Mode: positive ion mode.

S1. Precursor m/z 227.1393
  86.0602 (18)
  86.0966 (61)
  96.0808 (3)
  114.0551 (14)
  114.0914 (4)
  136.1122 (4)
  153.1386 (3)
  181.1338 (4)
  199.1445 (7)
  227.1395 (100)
Fragments: 199.1445 C10H19N2O2+, 181.1338 C10H17N2O+, 114.0914 C6H12NO+, 114.0551 C5H8NO2+, 86.0966 C5H12N+, 86.0602 C4H8NO+. Ion C11H19N2O3+, likely [M+H]+ of C11H18N2O3; structure open. Class: Carboxylic acids and derivatives. Observed at 1.5 min.
Structure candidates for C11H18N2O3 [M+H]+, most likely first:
  CC(C)CC1NC(=O)C2C(O)CCN2C1=O 0.27
  cyclo(L-Leu-L-4-Hyp), CC(C)CC1NC(=O)C2CC(O)CN2C1=O 0.12
  cyclo(2-Hydroxy-Pro-Leu), CC(C)CC1NC(=O)C2(O)CCCN2C1=O 0.09
  CCC(C)C1NC(=O)C2C(O)CCN2C1=O 0.06
  CC(C)CC1N=C(O)C2CCC(O)N2C1=O 0.06
  other 0.40

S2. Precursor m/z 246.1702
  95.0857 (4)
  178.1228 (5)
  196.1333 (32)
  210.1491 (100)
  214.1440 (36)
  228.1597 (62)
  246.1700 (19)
Fragments: 228.1597 C12H22NO3+, 214.1440 C11H20NO3+, 210.1491 C12H20NO2+, 196.1333 C11H18NO2+. Composition C12H24NO4+; not identified further. Observed at 1.6 min.

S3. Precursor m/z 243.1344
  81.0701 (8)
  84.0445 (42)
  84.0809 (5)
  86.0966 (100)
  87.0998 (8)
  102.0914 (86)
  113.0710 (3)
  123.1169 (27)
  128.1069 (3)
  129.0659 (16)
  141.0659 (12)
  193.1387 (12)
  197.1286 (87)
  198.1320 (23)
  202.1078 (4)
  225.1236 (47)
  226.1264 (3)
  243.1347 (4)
Fragment formulas: 225.1236 C11H17N2O3+, 197.1286 C10H17N2O2+, 102.0914 C5H12NO+, 86.0966 C5H12N+. Ion C11H19N2O4+, likely [M+H]+ of C11H18N2O4; structure open. Class: Carboxylic acids and derivatives. Observed at 1.6 min.
Structure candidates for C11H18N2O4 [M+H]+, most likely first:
  CC(C)CC1NC(=O)C(CCC(=O)O)NC1=O 0.15
  Pyroglutamylleucine, CC(C)CC(NC(=O)C1CCC(=O)N1)C(=O)O 0.06
  3-(5-butan-2-yl-3,6-dioxopiperazin-2-yl)propanoic acid, CCC(C)C1NC(=O)C(CCC(=O)O)NC1=O 0.04
  PyroglutamylIsoleucine, CCC(C)C(NC(=O)C1CCC(=O)N1)C(=O)O 0.03
  other 0.72

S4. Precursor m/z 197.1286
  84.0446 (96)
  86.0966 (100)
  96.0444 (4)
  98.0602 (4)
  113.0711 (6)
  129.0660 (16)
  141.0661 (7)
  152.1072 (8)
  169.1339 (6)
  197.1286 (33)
Fragments: 86.0966 C5H12N+, 84.0446 C4H6NO+. Composition C10H17N2O2+; not identified further. Class: Carboxylic acids and derivatives. Observed at 1.6 min.

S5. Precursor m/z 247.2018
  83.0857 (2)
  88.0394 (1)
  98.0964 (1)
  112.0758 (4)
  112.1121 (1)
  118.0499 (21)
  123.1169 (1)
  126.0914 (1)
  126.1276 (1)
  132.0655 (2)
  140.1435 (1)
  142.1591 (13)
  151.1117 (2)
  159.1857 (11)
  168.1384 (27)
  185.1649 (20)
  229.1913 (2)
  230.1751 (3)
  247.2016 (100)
Main product ions: 185.1649 C10H21N2O+, 168.1384 C10H18NO+, 159.1857 C9H23N2+, 142.1591 C9H20N+, 118.0499 C4H8NO3+, 112.0758 C6H10NO+. Ion C12H27N2O3+, likely [M+H]+ of C12H26N2O3; structure open. Class: Carboxylic acids and derivatives. Observed at 1.7 min.
Structure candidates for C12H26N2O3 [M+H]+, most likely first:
  NCCCCCCCCCNC(=O)OCCO (in silico) 0.13
  other 0.87

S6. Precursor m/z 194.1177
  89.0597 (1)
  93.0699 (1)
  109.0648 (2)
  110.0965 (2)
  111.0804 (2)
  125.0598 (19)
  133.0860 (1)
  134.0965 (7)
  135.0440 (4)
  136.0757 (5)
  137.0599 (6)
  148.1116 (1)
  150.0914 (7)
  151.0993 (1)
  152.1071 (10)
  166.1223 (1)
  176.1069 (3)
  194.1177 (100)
Peaks explained: 152.1071 C9H14NO+, 150.0914 C9H12NO+, 134.0965 C9H12N+, 125.0598 C7H9O2+. Ion C11H16NO2+, likely [M+H]+ of C11H15NO2; structure open. Observed at 1.7 min.
Structure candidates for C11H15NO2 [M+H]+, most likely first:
  CC(=O)C1=C(C)NC(C)=C(C(C)=O)C1 0.31
  4-acetyl-6-(1-aminoethylidene)-3-methylcyclohex-2-en-1-one, CC(=O)C1CC(=C(C)N)C(=O)C=C1C 0.03
  1-(5-acetyl-4,6-dimethyl-1,4-dihydropyridin-3-yl)ethanone, CC(=O)C1=CNC(C)=C(C(C)=O)C1C 0.03
  other 0.63

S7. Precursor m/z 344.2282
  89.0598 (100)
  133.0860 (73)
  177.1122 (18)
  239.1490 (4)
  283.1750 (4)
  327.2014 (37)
Fragment formulas: 327.2014 C14H31O8+, 133.0860 C6H13O3+, 89.0598 C4H9O2+. heptaethylene glycol, OCCOCCOCCOCCOCCOCCOCCO; C14H30O8, [M+NH4]+. No standard was run. Class: Organooxygen compounds. Observed at 1.7 min.
Structure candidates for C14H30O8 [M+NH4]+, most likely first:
  heptaethylene glycol, OCCOCCOCCOCCOCCOCCOCCO 0.96
  other 0.04

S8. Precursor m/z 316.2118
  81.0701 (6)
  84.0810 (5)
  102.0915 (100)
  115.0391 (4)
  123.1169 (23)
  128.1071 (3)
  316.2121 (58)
Peaks explained: 123.1169 C9H15+, 102.0915 C5H12NO+, 84.0810 C5H10N+, 81.0701 C6H9+. Ion C16H30NO5+, likely [M+H]+ of C16H29NO5; structure open. Class: Fatty Acyls. Observed at 1.7 min.
Structure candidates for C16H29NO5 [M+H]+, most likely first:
  COC(=O)CCC(=O)OCCN1C(C)(C)CC(O)CC1(C)C 0.11
  CC1(C)CC(OC(=O)CCCC(=O)O)CC(C)(C)N1CCO (in silico) 0.03
  COC(=O)CCC(=O)OC1CC(C)(C)N(CCO)C(C)(C)C1 (in silico) 0.03
  other 0.83

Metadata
Sample origin: Homo sapiens
MS platform: Q Exactive
Material: tooth powder
Method: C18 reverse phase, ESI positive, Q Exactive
Extract: methanol-water (1:1)
Clinical group: no disease reported
Dataset: phase2 1000 teeth
Accession: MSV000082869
